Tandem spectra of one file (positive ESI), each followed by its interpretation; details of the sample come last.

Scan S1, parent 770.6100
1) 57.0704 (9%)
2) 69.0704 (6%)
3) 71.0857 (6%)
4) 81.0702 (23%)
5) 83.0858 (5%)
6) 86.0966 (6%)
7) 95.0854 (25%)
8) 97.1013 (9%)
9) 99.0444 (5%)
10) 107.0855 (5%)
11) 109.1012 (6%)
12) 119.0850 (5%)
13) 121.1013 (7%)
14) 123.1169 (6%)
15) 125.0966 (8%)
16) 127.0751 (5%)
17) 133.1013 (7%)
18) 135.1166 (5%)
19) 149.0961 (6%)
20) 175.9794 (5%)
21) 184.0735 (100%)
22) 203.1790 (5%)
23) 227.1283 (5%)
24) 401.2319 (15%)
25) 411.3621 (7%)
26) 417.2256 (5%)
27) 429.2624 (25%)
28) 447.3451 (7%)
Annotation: Lipid: PC O-36:3 (C44H84NO7P, [M+H]+). Sum composition; the individual chains are not resolved. tR 435 s.
Fragment ions: 429.2624: C22H40NO5P+•; 411.3621: C29H47O+; 227.1283: C12H19O4+; 203.1790: C15H23+; 184.0735: C5H15NO4P+; 149.0961: C10H13O+; 135.1166: C10H15+; 127.0751: C7H11O2+; 123.1169: C9H15+; 119.0850: C9H11+; 109.1012: C8H13+; 107.0855: C8H11+; 99.0444: C5H7O2+; 97.1013: C7H13+; 95.0854: C7H11+; 86.0966: C5H12N+; 83.0858: C6H11+; 81.0702: C6H9+; 71.0857: C5H11+; 69.0704: C5H9+; 57.0704: C4H9+

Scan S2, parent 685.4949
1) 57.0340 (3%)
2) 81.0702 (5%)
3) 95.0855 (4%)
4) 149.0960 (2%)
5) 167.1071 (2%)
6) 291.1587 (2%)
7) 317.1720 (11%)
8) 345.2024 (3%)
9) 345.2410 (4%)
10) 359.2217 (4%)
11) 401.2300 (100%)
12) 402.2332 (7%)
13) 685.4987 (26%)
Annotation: No annotation. tR 422 s.

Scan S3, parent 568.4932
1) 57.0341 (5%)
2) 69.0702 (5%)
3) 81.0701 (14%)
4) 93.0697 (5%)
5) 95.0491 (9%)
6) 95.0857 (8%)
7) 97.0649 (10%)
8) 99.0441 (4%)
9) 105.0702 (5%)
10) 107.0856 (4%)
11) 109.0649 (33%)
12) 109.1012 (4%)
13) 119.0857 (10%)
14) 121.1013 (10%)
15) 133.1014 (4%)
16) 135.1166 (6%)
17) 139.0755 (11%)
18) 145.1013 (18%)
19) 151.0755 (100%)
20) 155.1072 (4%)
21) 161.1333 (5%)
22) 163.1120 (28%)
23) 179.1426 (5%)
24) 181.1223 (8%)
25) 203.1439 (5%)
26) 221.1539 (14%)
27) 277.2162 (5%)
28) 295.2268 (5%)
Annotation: Ion C34H66NO5+; neutral C34H62O5, RDBE 4; structure open. tR 409 s.
Fragment ions: 295.2268: C18H31O3+; 277.2162: C18H29O2+; 221.1539: C14H21O2+; 203.1439: C14H19O+; 181.1223: C11H17O2+; 179.1426: C12H19O+; 163.1120: C11H15O+; 161.1333: C12H17+; 155.1072: C9H15O2+; 151.0755: C9H11O2+; 145.1013: C11H13+; 139.0755: C8H11O2+; 135.1166: C10H15+; 119.0857: C9H11+; 109.1012: C8H13+; 109.0649: C7H9O+; 107.0856: C8H11+; 105.0702: C8H9+; 97.0649: C6H9O+; 95.0857: C7H11+; 95.0491: C6H7O+; 93.0697: C7H9+; 81.0701: C6H9+; 69.0702: C5H9+; 57.0341: C3H5O+

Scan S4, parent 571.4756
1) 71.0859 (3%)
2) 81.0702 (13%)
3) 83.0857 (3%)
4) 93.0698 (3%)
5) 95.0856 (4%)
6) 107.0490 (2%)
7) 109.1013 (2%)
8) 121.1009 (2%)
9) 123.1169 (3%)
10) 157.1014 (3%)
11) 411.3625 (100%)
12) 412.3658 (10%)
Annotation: No confident match or formula. tR 414 s.

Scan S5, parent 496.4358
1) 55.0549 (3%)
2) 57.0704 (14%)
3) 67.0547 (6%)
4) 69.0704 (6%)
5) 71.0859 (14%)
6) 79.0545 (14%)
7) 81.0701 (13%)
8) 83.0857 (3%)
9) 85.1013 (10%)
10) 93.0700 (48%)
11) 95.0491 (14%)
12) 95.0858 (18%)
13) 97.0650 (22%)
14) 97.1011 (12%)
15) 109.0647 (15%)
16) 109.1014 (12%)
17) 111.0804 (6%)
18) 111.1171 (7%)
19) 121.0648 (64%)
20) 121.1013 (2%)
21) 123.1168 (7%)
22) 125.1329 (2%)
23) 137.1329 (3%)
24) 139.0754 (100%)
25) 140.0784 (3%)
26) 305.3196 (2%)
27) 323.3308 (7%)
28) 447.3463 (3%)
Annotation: Formula only (level 4): ion C30H58NO4+; adduct uncertain. tR 427 s.
Fragment ions: 323.3308: C22H43O+ loss of C8H15NO3; 139.0754: C8H11O2+; 123.1168: C9H15+; 121.0648: C8H9O+; 111.1171: C8H15+; 111.0804: C7H11O+; 109.1014: C8H13+; 109.0647: C7H9O+; 97.1011: C7H13+; 97.0650: C6H9O+; 95.0858: C7H11+; 95.0491: C6H7O+; 93.0700: C7H9+; 85.1013: C6H13+; 81.0701: C6H9+; 79.0545: C6H7+; 71.0859: C5H11+; 69.0704: C5H9+; 67.0547: C5H7+; 57.0704: C4H9+

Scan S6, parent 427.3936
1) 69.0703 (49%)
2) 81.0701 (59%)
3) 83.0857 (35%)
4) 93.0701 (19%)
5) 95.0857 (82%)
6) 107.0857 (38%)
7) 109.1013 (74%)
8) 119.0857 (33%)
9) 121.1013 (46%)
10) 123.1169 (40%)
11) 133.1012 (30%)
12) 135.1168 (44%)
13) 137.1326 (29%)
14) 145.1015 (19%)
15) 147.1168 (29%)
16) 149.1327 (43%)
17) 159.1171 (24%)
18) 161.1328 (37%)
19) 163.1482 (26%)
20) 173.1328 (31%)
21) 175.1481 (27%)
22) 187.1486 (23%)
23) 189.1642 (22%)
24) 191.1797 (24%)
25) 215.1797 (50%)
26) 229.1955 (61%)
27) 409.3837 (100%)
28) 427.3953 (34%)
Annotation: Ion C30H51O+, likely [M+H]+ of C30H50O; structure open. (p = 0.94). tR 415 s.
Possible structures for C30H50O [M+H]+ (probability): Citrostadienol, CC=C(CCC(C)C1CCC2C3=CCC4C(C)C(O)CCC4(C)C3CCC21C)C(C)C, p=14%; obtusifoliol, C=C(CCC(C)C1CCC2(C)C3=C(CCC12C)C1(C)CCC(O)C(C)C1CC3)C(C)C, p=7%; none of these, p=79%
Fragment ions: 427.3953: precursor; 409.3837: C30H49+ loss of H2O; 229.1955: C17H25+ loss of C13H26O; 215.1797: C16H23+; 191.1797: C14H23+; 189.1642: C14H21+; 187.1486: C14H19+; 175.1481: C13H19+; 173.1328: C13H17+; 163.1482: C12H19+; 161.1328: C12H17+; 159.1171: C12H15+; 149.1327: C11H17+; 147.1168: C11H15+; 145.1015: C11H13+; 137.1326: C10H17+; 135.1168: C10H15+; 123.1169: C9H15+; 119.0857: C9H11+; 109.1013: C8H13+; 107.0857: C8H11+; 95.0857: C7H11+; 93.0701: C7H9+; 83.0857: C6H11+; 81.0701: C6H9+; 69.0703: C5H9+

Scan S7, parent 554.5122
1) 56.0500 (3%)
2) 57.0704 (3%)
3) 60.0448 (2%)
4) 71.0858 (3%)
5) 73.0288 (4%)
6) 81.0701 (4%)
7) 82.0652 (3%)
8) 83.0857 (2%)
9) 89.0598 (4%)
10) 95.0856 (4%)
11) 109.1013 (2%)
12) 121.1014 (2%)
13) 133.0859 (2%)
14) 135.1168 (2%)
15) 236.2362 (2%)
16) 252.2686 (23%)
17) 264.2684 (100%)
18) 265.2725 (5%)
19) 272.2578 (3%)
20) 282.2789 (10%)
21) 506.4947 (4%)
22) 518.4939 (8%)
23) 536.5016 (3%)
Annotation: Ion C34H68NO4+, likely [M+H]+ of C34H67NO4; structure open. Likely class: Sphingolipids. (p = 0.97). tR 438 s.
Fragment ions: 518.4939: C34H64NO2+ loss of 2 H2O; 506.4947: C33H64NO2+ loss of CH4O2; 282.2789: C18H36NO+; 264.2684: C18H34N+; 252.2686: C17H34N+; 73.0288: C3H5O2+

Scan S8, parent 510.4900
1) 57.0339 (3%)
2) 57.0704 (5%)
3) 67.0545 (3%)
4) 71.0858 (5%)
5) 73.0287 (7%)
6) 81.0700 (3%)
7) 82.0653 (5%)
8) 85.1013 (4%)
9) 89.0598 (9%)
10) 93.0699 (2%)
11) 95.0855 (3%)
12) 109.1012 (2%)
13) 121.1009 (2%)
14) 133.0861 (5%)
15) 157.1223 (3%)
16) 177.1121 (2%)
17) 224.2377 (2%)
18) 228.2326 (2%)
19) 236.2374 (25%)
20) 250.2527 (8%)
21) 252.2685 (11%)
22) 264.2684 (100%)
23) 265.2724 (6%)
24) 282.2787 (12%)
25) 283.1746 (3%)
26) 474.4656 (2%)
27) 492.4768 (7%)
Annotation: Fragments are those of a ceramide. Mass fits Cer 18:1;O2/14:0, C32H63NO3, as [M+H]+. tR 418 s.
Fragment ions: 492.4768: C32H62NO2+ loss of H2O; 282.2787: C18H36NO+; 264.2684: C18H34N+; 252.2685: C17H34N+; 250.2527: C17H32N+; 236.2374: C16H30N+; 85.1013: C6H13+; 82.0653: C5H8N+; 73.0287: C3H5O2+; 71.0858: C5H11+; 57.0704: C4H9+

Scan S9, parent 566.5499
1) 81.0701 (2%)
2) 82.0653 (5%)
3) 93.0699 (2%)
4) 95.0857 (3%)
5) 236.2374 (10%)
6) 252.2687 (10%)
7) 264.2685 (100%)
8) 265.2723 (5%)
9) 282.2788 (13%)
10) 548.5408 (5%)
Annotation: Head-group and chain ions give ceramide: Cer 18:1;O2/18:0, C36H71NO3, [M+H]+. Double-bond positions are not determined. tR 421 s.
Fragment ions: 548.5408: C36H70NO2+ loss of H2O; 282.2788: C18H36NO+; 264.2685: C18H34N+; 252.2687: C17H34N+; 236.2374: C16H30N+; 82.0653: C5H8N+

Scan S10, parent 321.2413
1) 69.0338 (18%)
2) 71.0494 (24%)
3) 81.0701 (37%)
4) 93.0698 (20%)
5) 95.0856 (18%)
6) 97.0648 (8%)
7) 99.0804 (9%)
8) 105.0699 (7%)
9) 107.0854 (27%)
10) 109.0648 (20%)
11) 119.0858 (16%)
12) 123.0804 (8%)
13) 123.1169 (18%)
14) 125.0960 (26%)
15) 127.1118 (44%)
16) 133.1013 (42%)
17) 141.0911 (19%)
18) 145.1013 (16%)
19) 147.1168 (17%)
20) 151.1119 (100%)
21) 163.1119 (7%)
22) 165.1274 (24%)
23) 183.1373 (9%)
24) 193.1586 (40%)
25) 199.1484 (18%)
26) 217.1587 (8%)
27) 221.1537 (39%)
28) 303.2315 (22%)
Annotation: The ion is C20H33O3+. (p = 1.00). tR 410 s.
Fragment ions: 303.2315: C20H31O2+ loss of H2O; 221.1537: C14H21O2+ loss of C6H12O; 217.1587: C15H21O+ loss of C5H12O2; 193.1586: C13H21O+ loss of C7H12O2; 183.1373: C11H19O2+ loss of C9H14O; 165.1274: C11H17O+ loss of C9H16O2; 163.1119: C11H15O+ loss of C9H18O2; 151.1119: C10H15O+ loss of C10H18O2; 147.1168: C11H15+ loss of C9H18O3; 145.1013: C11H13+ loss of C9H20O3; 141.0911: C8H13O2+ loss of C12H20O; 127.1118: C8H15O+ loss of C12H18O2; 123.1169: C9H15+ loss of C11H18O3; 119.0858: C9H11+; 109.0648: C7H9O+; 107.0854: C8H11+; 105.0699: C8H9+; 99.0804: C6H11O+; 97.0648: C6H9O+; 95.0856: C7H11+; 93.0698: C7H9+; 81.0701: C6H9+; 71.0494: C4H7O+; 69.0338: C4H5O+

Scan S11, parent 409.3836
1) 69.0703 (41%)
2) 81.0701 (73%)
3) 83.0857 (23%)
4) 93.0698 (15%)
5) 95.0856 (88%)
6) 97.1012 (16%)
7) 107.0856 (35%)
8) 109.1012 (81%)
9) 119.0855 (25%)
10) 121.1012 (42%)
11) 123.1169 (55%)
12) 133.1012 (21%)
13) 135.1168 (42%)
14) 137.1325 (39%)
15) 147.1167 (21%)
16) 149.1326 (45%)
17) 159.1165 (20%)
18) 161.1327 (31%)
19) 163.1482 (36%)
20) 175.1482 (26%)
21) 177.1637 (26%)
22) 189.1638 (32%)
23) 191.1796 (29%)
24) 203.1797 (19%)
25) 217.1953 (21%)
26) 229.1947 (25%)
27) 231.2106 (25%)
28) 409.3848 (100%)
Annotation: The ion is C30H49+. (p = 1.00) May be an in-source fragment of S6. tR 414 s.
Fragment ions: 409.3848: precursor; 231.2106: C17H27+ loss of C13H22; 229.1947: C17H25+ loss of C13H24; 217.1953: C16H25+ loss of C14H24; 203.1797: C15H23+; 191.1796: C14H23+; 189.1638: C14H21+; 177.1637: C13H21+; 175.1482: C13H19+; 163.1482: C12H19+; 161.1327: C12H17+; 159.1165: C12H15+; 149.1326: C11H17+; 147.1167: C11H15+; 137.1325: C10H17+; 135.1168: C10H15+; 123.1169: C9H15+; 119.0855: C9H11+; 109.1012: C8H13+; 107.0856: C8H11+; 97.1012: C7H13+; 95.0856: C7H11+; 93.0698: C7H9+; 83.0857: C6H11+; 81.0701: C6H9+; 69.0703: C5H9+

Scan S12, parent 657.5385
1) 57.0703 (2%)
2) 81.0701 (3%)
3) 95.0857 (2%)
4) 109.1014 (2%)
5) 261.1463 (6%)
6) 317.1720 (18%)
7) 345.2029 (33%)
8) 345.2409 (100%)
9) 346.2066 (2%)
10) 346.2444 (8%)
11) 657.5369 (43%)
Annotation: Unknown. tR 441 s.

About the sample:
Organism: Homo sapiens
MS platform: Q Exactive
Study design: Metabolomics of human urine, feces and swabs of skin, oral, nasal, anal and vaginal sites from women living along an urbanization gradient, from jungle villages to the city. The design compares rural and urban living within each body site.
Run details: extract: ethanol-water (9:1); material: nasal cavity; clinical group: healthy; method: C18 positive ESI, Q Exactive
Dataset: Amerindians UrbanizationGradient
Tags: feces, urine, skin, urban
